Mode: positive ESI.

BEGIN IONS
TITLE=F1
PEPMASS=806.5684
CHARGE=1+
79.0544 20 C6H7+
81.0700 99 C6H9+
86.0965 346 C5H12N+
95.0855 87 C7H11+
109.1014 32 C8H13+
121.1014 27 C9H13+
123.1164 22 C9H15+
146.9818 999 C2H5NaO4P+
521.3052 22
522.3102 29
601.5139 111
623.4991 585
747.4914 330 C41H73NaO8P+
806.5753 662 precursor
END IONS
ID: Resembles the [M+Na]+ spectrum of PC 36:4 (m/z 804.5514); the precursor differs by +H2. So [M+Na]+ of C44H82NO8P. Most simply two more hydrogens (a reduced form), position undetermined. The link is tentative. It comes off at 6.0 min.

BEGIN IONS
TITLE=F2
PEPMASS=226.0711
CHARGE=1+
95.0366 24
95.0491 79
110.0601 562 C6H8NO+
122.0600 94 C7H8NO+
123.0440 77
125.0598 25
138.0550 919 C7H8NO2+
150.0550 29 C8H8NO2+
151.0266 29
153.0547 32
165.0420 24
166.0500 999 C8H8NO3+
194.0448 53
END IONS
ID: Formula C10H11NO5, ion [M+H]+. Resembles HDMBOA (COc1ccc2c(c1)OC(O)C(=O)N2OC) but not peak for peak; possibly an isomer. Class: Benzoxazines. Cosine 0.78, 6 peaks. It comes off at 2.1 min.

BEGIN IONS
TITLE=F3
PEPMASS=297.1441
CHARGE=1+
88.0758 99 C4H10NO+
123.0435 13 C7H7O2+
124.9012 8
132.0444 33 C8H6NO+
132.1020 112 C6H14NO2+
136.0760 15 C8H10NO+
149.8953 8
150.0552 19 C8H8NO2+
213.2370 8
251.1016 12 C12H15N2O4+
251.1389 190 C13H19N2O3+
297.1439 999 precursor
END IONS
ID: Formula C14H20N2O5 ([M+H]+), rings plus double bonds: 6. No structure assigned. It comes off at 0.5 min.

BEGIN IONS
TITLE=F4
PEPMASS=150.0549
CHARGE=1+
80.0136 7
95.0492 234 C6H7O+
105.0697 7
106.0288 70 C6H4NO+
107.0369 7
116.9665 7
122.0192 30
122.0600 24 C7H8NO+
123.0442 34 C7H7O2+
135.0315 110 C7H5NO2+•
141.0547 74
150.0551 999 precursor
END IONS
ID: Composition C8H8NO2+; not identified further. Estimated probability 0.99. It comes off at 2.2 min.

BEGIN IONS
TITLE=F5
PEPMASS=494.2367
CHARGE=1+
93.0337 119 C6H5O+
149.0597 340 C9H9O2+
177.0543 431 C10H9O3+
181.0855 366 C10H13O3+
209.0806 999 C11H13O4+
223.7793 64
244.1198 63
387.3613 75
477.1717 67
END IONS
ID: Ion C25H36NO9+, likely [M+NH4]+ of C25H32O9; structure open. Estimated probability 0.94. It comes off at 2.8 min.
Possible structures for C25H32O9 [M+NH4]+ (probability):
COc1cc(C(OC(C)=O)C(C)Oc2c(OC)cc(C=CCO)cc2OC)cc(OC)c1OC (12%)
something else (88%)

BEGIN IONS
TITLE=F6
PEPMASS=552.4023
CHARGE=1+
86.0965 179 C5H12N+
104.1070 731 C5H14NO+
124.9999 54 C2H6O4P+
184.0733 999 C5H15NO4P+
369.3357 20
534.3916 115 C28H57NO6P+
552.4011 236 precursor
END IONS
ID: [M+H]+ of LPC 20:0, C28H58NO7P (rule-based lipid annotation). It comes off at 5.2 min.

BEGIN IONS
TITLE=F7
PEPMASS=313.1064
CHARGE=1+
81.0701 92 C6H9+
161.0604 431 C10H9O2+
189.0545 70 C11H9O3+
194.0716 88
210.0676 280 C14H10O2+•
221.0589 75 C15H9O2+
225.0913 448 C15H13O2+
238.0612 112 C15H10O3+•
248.8980 85
253.0864 715 C16H13O3+
269.2247 57
281.0801 999 C17H13O4+
285.1128 63 C17H17O4+
313.1057 127 precursor
END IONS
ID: Composition C18H17O5+; not identified further. Estimated probability 1.00. It comes off at 4.5 min.

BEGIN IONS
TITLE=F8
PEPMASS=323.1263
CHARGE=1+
101.0600 89 C5H9O2+
137.0601 247 C8H9O2+
145.0197 61
161.0596 611 C10H9O2+
203.0861 81 C16H11+
231.0809 293 C17H11O+
248.0828 99
259.0750 230 C18H11O2+
260.0834 335 C18H12O2+•
263.1065 130 C18H15O2+
276.0788 77
291.1008 999 C19H15O3+
292.1109 74
323.1241 144 precursor
END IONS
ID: Composition C20H19O4+; not identified further. Estimated probability 1.00. It comes off at 5.0 min.

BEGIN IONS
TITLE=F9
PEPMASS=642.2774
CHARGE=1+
77.9511 38
85.0283 49 C4H5O2+
92.9724 43
107.9886 39
121.0646 60 C8H9O+
127.0385 56 C6H7O3+
128.0680 37
149.0602 488 C9H9O2+
177.0553 63 C10H9O3+
181.0859 633 C10H13O3+
191.0702 49 C11H11O3+
193.0866 65 C11H13O3+
209.0811 999 C11H13O4+
210.0889 39
END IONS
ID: Ion C30H44NO14+, likely [M+NH4]+ of C30H40O14; structure open. Estimated probability 0.98. It comes off at 2.2 min.

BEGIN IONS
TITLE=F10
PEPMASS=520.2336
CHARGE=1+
76.0217 78 C2H6NS+
81.0696 39
116.0165 52 C4H6NOS+
120.0555 41 C6H6N3+
144.0111 54 C5H6NO2S+
149.1320 60 C11H17+
159.1164 43 C12H15+
162.0219 194 C5H8NO3S+
179.0487 53
252.1413 69 C14H22NOS+
270.1518 231 C14H24NO2S+
288.1632 94 C14H26NO3S+
373.1789 999 C17H29N2O5S+
520.2345 47 precursor
END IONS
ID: Ion C22H38N3O9S+, likely [M+H]+ of C22H37N3O9S; structure open. Class: Carboxylic acids and derivatives. Estimated probability 0.92. It comes off at 2.8 min.

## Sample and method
Sample origin: Zea mays
Instrument: Q-Exactive
Preparation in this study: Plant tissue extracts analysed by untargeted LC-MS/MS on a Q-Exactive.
Sample metadata: time: time point T4; treatment: uninoculated control; material: root
Project: Corn Time Laps II
